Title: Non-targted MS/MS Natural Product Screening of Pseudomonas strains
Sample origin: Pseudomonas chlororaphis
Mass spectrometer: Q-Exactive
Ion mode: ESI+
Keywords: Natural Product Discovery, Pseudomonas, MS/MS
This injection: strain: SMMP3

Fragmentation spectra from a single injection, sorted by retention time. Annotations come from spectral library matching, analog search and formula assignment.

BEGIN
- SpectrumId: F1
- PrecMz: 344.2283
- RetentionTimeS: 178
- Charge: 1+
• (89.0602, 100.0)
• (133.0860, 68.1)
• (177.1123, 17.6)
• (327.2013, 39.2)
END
Best structure, with high confidence: heptaethylene glycol, OCCOCCOCCOCCOCCOCCOCCO (C14H30O8, [M+NH4]+). Class: Organooxygen compounds. Confidence 0.96.
Annotated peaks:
89.0602 = C4H9O2+ (piece *CCOCCO)
133.0860 = C6H13O3+ (piece *CCOCCOCCO)
177.1123 = C8H17O4+ (piece *CCOCCOCCOCCO)
327.2013 = C14H31O8+ (NH3 lost)
Candidates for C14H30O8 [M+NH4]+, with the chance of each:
96% heptaethylene glycol, OCCOCCOCCOCCOCCOCCOCCO
4% none of these

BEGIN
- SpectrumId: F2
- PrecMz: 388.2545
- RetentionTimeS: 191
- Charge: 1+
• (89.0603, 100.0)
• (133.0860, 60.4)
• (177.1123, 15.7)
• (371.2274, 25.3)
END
Best structure, with high confidence: Octaethylene glycol, OCCOCCOCCOCCOCCOCCOCCOCCO (C16H34O9, [M+NH4]+). Class: Organooxygen compounds. Confidence 0.91.
Annotated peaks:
89.0603 = C4H9O2+ (piece *CCOCCO)
133.0860 = C6H13O3+ (piece *CCOCCOCCO)
177.1123 = C8H17O4+ (piece *CCOCCOCCOCCO)
Candidates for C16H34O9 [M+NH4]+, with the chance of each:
91% Octaethylene glycol, OCCOCCOCCOCCOCCOCCOCCOCCO
9% none of these

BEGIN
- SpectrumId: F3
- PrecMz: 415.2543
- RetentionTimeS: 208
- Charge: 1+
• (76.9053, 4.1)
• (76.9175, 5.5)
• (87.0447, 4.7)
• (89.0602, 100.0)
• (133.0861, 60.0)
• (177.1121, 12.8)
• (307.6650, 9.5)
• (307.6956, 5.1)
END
Best structure, with high confidence: Nonaethylene glycol, OCCOCCOCCOCCOCCOCCOCCOCCOCCO (C18H38O10, [M+H]+). Class: Organooxygen compounds. Confidence 0.90.
Annotated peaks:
87.0447 = C4H7O2+
89.0602 = C4H9O2+ (piece *CCOCCO)
133.0861 = C6H13O3+ (piece *CCOCCOCCO)
177.1121 = C8H17O4+ (piece *CCOCCOCCOCCO)
Candidates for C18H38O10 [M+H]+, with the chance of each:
90% Nonaethylene glycol, OCCOCCOCCOCCOCCOCCOCCOCCOCCO
10% none of these

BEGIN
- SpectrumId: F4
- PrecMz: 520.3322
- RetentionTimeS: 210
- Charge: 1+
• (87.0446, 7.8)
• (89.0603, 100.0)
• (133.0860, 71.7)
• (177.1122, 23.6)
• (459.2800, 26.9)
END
Tentative: undecaethylene glycol (C22H46O12, [M+NH4]+), OCCOCCOCCOCCOCCOCCOCCOCCOCCOCCOCCO, or a close isomer. Class: Organic oxygen compounds > Organooxygen compounds.
Annotated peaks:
87.0446 = C4H7O2+
89.0603 = C4H9O2+
133.0860 = C6H13O3+
177.1122 = C8H17O4+

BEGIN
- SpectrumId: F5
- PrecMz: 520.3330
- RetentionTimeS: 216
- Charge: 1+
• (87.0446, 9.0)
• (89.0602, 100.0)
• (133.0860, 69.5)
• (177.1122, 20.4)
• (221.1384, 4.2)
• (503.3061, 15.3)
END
Putatively undecaethylene glycol (C22H46O12, [M+NH4]+): OCCOCCOCCOCCOCCOCCOCCOCCOCCOCCOCCO. Class: Organic oxygen compounds > Organooxygen compounds.
Annotated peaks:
87.0446 = C4H7O2+
89.0602 = C4H9O2+ (piece *CCOCCO)
133.0860 = C6H13O3+ (piece *CCOCCOCCO)
177.1122 = C8H17O4+ (piece *CCOCCOCCOCCO)
221.1384 = C10H21O5+ (piece *CCOCCOCCOCCOCCO)
503.3061 = C22H47O12+ (NH3 lost)

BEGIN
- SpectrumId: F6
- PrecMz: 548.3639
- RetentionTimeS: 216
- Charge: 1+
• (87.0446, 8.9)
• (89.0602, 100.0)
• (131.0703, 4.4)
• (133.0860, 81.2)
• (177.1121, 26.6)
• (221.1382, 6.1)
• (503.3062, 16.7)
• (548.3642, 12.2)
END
C24H54NO12+; most likely C24H50O12 as [M+NH4]+. No structure assigned. Class: Organooxygen compounds. Confidence 0.95.
Annotated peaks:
87.0446 = C4H7O2+
89.0602 = C4H9O2+
131.0703 = C6H11O3+
133.0860 = C6H13O3+
177.1121 = C8H17O4+
221.1382 = C10H21O5+
503.3062 = C22H47O12+ (C2H7N lost)
548.3642 = precursor
Candidates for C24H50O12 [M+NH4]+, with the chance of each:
13% CCOCCOCCOCCOCCOCCOCCOCCOCCOCCOCCOCCO (in silico)
87% none of these

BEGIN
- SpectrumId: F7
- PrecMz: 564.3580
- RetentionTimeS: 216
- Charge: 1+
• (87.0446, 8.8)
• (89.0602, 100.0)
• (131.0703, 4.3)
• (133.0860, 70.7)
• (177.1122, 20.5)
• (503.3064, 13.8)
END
C24H50O13, [M+NH4]+: dodecaethylene glycol or an isomer (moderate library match). O(CCOCCOCCOCCOCCOCCO)CCOCCOCCOCCOCCOCCO. Class: Organooxygen compounds.
Annotated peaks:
87.0446 = C4H7O2+
89.0602 = C4H9O2+
131.0703 = C6H11O3+
133.0860 = C6H13O3+
177.1122 = C8H17O4+
503.3064 = C22H47O12+ (C2H7NO lost)

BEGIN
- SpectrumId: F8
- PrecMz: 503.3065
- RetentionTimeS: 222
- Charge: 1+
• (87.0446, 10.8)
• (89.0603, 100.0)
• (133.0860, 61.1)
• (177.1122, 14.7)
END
[M+H]+ of undecaethylene glycol (C22H46O12); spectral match. OCCOCCOCCOCCOCCOCCOCCOCCOCCOCCOCCO. Compound class: Organic oxygen compounds / Organooxygen compounds.
Annotated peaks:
87.0446 = C4H7O2+
89.0603 = C4H9O2+ (piece *CCOCCO)
133.0860 = C6H13O3+ (piece *CCOCCOCCO)
177.1122 = C8H17O4+ (piece *CCOCCOCCOCCO)

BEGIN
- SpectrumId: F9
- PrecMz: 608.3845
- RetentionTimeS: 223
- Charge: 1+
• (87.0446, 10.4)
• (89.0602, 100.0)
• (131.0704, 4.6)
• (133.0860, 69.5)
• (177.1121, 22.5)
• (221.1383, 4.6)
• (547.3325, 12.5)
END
[M+NH4]+ of C26H54O14. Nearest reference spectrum HO-PEG13-OH, OCCOCCOCCOCCOCCOCCOCCOCCOCCOCCOCCOCCOCCO; the fit is partial, so an isomer is as likely.
Annotated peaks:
87.0446 = C4H7O2+
89.0602 = C4H9O2+
133.0860 = C6H13O3+
177.1121 = C8H17O4+
221.1383 = C10H21O5+

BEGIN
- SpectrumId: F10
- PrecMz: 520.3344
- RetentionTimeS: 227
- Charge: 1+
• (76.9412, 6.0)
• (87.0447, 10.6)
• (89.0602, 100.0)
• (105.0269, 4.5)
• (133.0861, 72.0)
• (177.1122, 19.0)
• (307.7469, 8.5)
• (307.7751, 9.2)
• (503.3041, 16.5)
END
Neutral formula C22H46O12 ([M+NH4]+); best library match undecaethylene glycol, SMILES OCCOCCOCCOCCOCCOCCOCCOCCOCCOCCOCCO. Belongs to Organic oxygen compounds / Organooxygen compounds.
Annotated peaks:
87.0447 = C4H7O2+
89.0602 = C4H9O2+ (piece *CCOCCO)
133.0861 = C6H13O3+ (piece *CCOCCOCCO)
177.1122 = C8H17O4+ (piece *CCOCCOCCOCCO)

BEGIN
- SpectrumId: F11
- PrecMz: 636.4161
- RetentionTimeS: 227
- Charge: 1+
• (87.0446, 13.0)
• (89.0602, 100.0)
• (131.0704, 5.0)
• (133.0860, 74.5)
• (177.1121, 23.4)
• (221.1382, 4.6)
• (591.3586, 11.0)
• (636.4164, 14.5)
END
C28H62NO14+; most likely C28H58O14 as [M+NH4]+. No structure assigned. Class: Organooxygen compounds. Confidence 0.94.
Annotated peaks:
87.0446 = C4H7O2+
89.0602 = C4H9O2+
131.0704 = C6H11O3+
133.0860 = C6H13O3+
177.1121 = C8H17O4+
221.1382 = C10H21O5+
591.3586 = C26H55O14+ (C2H7N lost)
636.4164 = precursor
Candidates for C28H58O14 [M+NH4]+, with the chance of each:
19% CCOCCOCCOCCOCCOCCOCCOCCOCCOCCOCCOCCOCCOCCO
13% OCCOCCOCCOCCOCCOCCOCCCCOCCOCCOCCOCCOCCOCCO (in silico)
68% none of these

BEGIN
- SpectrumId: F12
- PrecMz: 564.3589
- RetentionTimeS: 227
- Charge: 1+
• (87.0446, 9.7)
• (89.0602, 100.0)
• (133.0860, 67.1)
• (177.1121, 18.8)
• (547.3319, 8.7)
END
[M+NH4]+, C24H50O13, OCCOCCOCCOCCOCCOCCOCCOCCOCCOCCOCCOCCO, dodecaethylene glycol [level 2]. Belongs to Organic oxygen compounds > Organooxygen compounds.
Annotated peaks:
87.0446 = C4H7O2+
89.0602 = C4H9O2+ (piece *CCOCCO)
133.0860 = C6H13O3+ (piece *CCOCCOCCO)
177.1121 = C8H17O4+ (piece *CCOCCOCCOCCO)

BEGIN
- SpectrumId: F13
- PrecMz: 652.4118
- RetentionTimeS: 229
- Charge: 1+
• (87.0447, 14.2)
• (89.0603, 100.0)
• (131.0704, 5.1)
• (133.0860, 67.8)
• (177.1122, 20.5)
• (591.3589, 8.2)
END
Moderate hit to HO-PEG14-OH, C(COCCOCCOCCOCCOCCOCCOCCOCCOCCOCCOCCOCCO)OCCO; C28H58O15 as [M+NH4]+. The formula is firmer than the structure.
Annotated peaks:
87.0447 = C4H7O2+
89.0603 = C4H9O2+
131.0704 = C6H11O3+
133.0860 = C6H13O3+
177.1122 = C8H17O4+

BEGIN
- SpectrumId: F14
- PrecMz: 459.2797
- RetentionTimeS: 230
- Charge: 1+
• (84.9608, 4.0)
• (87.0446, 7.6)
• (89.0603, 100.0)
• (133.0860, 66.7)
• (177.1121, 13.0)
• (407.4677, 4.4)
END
Best structure, with high confidence: decaethylene glycol, OCCOCCOCCOCCOCCOCCOCCOCCOCCOCCO (C20H42O11, [M+H]+). Class: Organooxygen compounds. Confidence 0.90.
Annotated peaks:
87.0446 = C4H7O2+
89.0603 = C4H9O2+ (piece *CCOCCO)
133.0860 = C6H13O3+ (piece *CCOCCOCCO)
177.1121 = C8H17O4+ (piece *CCOCCOCCOCCO)
Candidates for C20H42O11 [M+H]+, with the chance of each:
90% decaethylene glycol, OCCOCCOCCOCCOCCOCCOCCOCCOCCOCCO
10% none of these

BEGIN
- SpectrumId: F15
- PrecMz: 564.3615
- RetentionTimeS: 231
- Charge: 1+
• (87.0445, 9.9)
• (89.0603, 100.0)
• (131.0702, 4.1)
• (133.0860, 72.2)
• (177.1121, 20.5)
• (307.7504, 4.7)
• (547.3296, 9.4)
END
[M+NH4]+ of C24H50O13. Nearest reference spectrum dodecaethylene glycol, OCCOCCOCCOCCOCCOCCOCCOCCOCCOCCOCCOCCO; the fit is partial, so an isomer is as likely. (Organic oxygen compounds / Organooxygen compounds).
Annotated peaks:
87.0445 = C4H7O2+
89.0603 = C4H9O2+
131.0702 = C6H11O3+
133.0860 = C6H13O3+
177.1121 = C8H17O4+

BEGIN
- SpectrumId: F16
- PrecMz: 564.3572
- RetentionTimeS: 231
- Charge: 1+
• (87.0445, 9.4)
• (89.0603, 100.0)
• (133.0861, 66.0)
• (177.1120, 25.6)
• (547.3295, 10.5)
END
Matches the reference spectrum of dodecaethylene glycol. Formula C24H50O13, ion [M+NH4]+, structure OCCOCCOCCOCCOCCOCCOCCOCCOCCOCCOCCOCCO. (Organic oxygen compounds > Organooxygen compounds).
Annotated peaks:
87.0445 = C4H7O2+
89.0603 = C4H9O2+ (piece *CCOCCO)
133.0861 = C6H13O3+ (piece *CCOCCOCCO)
177.1120 = C8H17O4+ (piece *CCOCCOCCOCCO)

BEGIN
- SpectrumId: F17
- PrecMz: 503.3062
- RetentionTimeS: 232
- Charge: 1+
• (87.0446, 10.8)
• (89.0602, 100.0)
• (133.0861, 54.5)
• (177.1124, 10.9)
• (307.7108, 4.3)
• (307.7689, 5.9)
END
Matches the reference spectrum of undecaethylene glycol. Formula C22H46O12, ion [M+H]+, structure OCCOCCOCCOCCOCCOCCOCCOCCOCCOCCOCCO. Class: Organic oxygen compounds / Organooxygen compounds.
Annotated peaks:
87.0446 = C4H7O2+
89.0602 = C4H9O2+ (piece *CCOCCO)
133.0861 = C6H13O3+ (piece *CCOCCOCCO)
177.1124 = C8H17O4+ (piece *CCOCCOCCOCCO)

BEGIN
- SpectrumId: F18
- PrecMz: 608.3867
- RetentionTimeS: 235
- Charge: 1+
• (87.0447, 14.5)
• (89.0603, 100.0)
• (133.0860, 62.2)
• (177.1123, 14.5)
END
C26H54O14, [M+NH4]+: HO-PEG13-OH or an isomer (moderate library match). OCCOCCOCCOCCOCCOCCOCCOCCOCCOCCOCCOCCOCCO.
Annotated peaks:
87.0447 = C4H7O2+
89.0603 = C4H9O2+
133.0860 = C6H13O3+
177.1123 = C8H17O4+

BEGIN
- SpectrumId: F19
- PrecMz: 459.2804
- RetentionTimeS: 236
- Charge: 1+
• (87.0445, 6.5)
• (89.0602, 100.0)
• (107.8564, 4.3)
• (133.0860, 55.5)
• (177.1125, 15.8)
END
Best structure, with high confidence: decaethylene glycol, OCCOCCOCCOCCOCCOCCOCCOCCOCCOCCO (C20H42O11, [M+H]+). Class: Organooxygen compounds. Confidence 0.92.
Annotated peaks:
87.0445 = C4H7O2+
89.0602 = C4H9O2+ (piece *CCOCCO)
133.0860 = C6H13O3+ (piece *CCOCCOCCO)
177.1125 = C8H17O4+ (piece *CCOCCOCCOCCO)
Candidates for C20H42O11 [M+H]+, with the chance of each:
92% decaethylene glycol, OCCOCCOCCOCCOCCOCCOCCOCCOCCOCCO
8% none of these

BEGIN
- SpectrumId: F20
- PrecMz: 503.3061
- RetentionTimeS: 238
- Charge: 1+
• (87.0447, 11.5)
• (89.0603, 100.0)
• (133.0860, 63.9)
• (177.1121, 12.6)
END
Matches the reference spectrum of undecaethylene glycol. Formula C22H46O12, ion [M+H]+, structure OCCOCCOCCOCCOCCOCCOCCOCCOCCOCCOCCO. (Organooxygen compounds).
Annotated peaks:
87.0447 = C4H7O2+
89.0603 = C4H9O2+ (piece *CCOCCO)
133.0860 = C6H13O3+ (piece *CCOCCOCCO)
177.1121 = C8H17O4+ (piece *CCOCCOCCOCCO)

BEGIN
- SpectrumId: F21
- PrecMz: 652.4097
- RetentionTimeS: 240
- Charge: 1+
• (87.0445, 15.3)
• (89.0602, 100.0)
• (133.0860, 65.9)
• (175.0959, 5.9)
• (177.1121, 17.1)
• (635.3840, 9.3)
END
C28H58O15, [M+NH4]+: HO-PEG14-OH or an isomer (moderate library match). C(COCCOCCOCCO)OCCOCCOCCOCCOCCOCCOCCOCCOCCOCCO.
Annotated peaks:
87.0445 = C4H7O2+
89.0602 = C4H9O2+
133.0860 = C6H13O3+
177.1121 = C8H17O4+

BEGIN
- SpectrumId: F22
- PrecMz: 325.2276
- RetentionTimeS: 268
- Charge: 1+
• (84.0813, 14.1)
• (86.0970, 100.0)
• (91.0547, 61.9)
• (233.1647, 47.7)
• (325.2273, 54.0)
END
Denatonium, C21H29N2O, [M]+, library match (level 2). SMILES CC[N+](CC)(CC(=O)Nc1c(C)cccc1C)Cc1ccccc1. Belongs to Carboxylic acids and derivatives.
Annotated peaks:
84.0813 = C5H10N+
86.0970 = C5H12N+
91.0547 = C7H7+ benzyl/tropylium
233.1647 = C14H21N2O+ (C7H8 lost)
325.2273 = precursor

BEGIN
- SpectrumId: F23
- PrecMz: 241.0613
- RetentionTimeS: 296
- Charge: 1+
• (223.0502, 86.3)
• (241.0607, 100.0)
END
C13H9N2O3+; most likely C13H8N2O3 as [M+H]+. No structure assigned. Class: Diazanaphthalenes. Confidence 0.98.
Annotated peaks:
223.0502 = C13H7N2O2+ (H2O lost)
241.0607 = precursor
Candidates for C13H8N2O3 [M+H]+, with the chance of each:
14% 2-Hydroxyphenanzine-1-Carboxylic acid, O=C(O)c1c2[nH]c3ccccc3nc-2ccc1=O
13% 6-hydroxyphenazine-1-carboxylic acid, O=C(O)c1cccc2nc3c(O)cccc3nc12
8% 1,4-DPCA, O=C(O)c1c[nH]c2c(ccc3cccnc32)c1=O
65% none of these

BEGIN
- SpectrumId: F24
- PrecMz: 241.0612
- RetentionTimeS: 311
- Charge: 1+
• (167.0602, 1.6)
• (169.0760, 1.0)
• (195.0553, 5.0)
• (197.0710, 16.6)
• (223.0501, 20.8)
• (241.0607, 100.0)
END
C13H9N2O3+; most likely C13H8N2O3 as [M+H]+. No structure assigned. Confidence 0.95.
Annotated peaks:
167.0602 = C11H7N2+ (C2H2O3 lost)
169.0760 = C11H9N2+ (C2O3 lost)
195.0553 = C12H7N2O+ (CH2O2 lost)
197.0710 = C12H9N2O+ (CO2 lost)
223.0501 = C13H7N2O2+ (H2O lost)
241.0607 = precursor
Candidates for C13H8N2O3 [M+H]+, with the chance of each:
19% 2-oxo-1H-phenazine-1-carboxylic acid, O=C(O)C1C(=O)C=Cc2nc3ccccc3nc21
6% 6-Hydroxy-1-phenazinecarboxylic acid, O=C(O)c1cccc2nc3c(=O)cccc-3[nH]c12
75% none of these

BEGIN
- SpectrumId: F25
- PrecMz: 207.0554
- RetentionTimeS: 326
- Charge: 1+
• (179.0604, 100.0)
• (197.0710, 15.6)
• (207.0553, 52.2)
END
Best structure, with high confidence: phenazine-1-carboxylic acid, O=C(O)c1cccc2nc3ccccc3nc12 (C13H8N2O2, [M+H-H2O]+). Confidence 0.96.
Annotated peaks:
179.0604 = C12H7N2+ (CO lost)
207.0553 = precursor
Candidates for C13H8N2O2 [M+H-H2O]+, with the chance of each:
96% phenazine-1-carboxylic acid, O=C(O)c1cccc2nc3ccccc3nc12
4% none of these

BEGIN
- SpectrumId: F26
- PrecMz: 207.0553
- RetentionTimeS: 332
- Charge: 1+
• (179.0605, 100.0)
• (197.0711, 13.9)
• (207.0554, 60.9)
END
Best structure, with high confidence: phenazine-1-carboxylic acid, O=C(O)c1cccc2nc3ccccc3nc12 (C13H8N2O2, [M+H-H2O]+). Confidence 0.96.
Annotated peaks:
179.0605 = C12H7N2+ (CO lost)
207.0554 = precursor
Candidates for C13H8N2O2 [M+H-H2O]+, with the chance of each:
96% phenazine-1-carboxylic acid, O=C(O)c1cccc2nc3ccccc3nc12
4% none of these

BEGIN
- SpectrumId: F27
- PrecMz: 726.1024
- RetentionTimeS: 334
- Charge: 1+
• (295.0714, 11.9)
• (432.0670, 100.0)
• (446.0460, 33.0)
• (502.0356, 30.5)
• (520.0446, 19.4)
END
Unassigned.

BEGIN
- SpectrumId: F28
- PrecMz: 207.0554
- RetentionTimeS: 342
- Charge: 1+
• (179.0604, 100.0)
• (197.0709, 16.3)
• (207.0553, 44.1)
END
Best structure, with high confidence: phenazine-1-carboxylic acid, O=C(O)c1cccc2nc3ccccc3nc12 (C13H8N2O2, [M+H-H2O]+). Confidence 0.96.
Annotated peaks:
179.0604 = C12H7N2+ (CO lost)
207.0553 = precursor
Candidates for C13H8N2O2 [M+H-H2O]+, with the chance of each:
96% phenazine-1-carboxylic acid, O=C(O)c1cccc2nc3ccccc3nc12
4% none of these

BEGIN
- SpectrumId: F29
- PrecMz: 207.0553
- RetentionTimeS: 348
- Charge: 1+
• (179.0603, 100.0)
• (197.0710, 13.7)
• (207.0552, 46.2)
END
Best structure, with high confidence: phenazine-1-carboxylic acid, O=C(O)c1cccc2nc3ccccc3nc12 (C13H8N2O2, [M+H-H2O]+). Confidence 0.96.
Annotated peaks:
179.0603 = C12H7N2+ (CO lost)
207.0552 = precursor
Candidates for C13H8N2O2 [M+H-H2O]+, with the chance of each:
96% phenazine-1-carboxylic acid, O=C(O)c1cccc2nc3ccccc3nc12
4% none of these
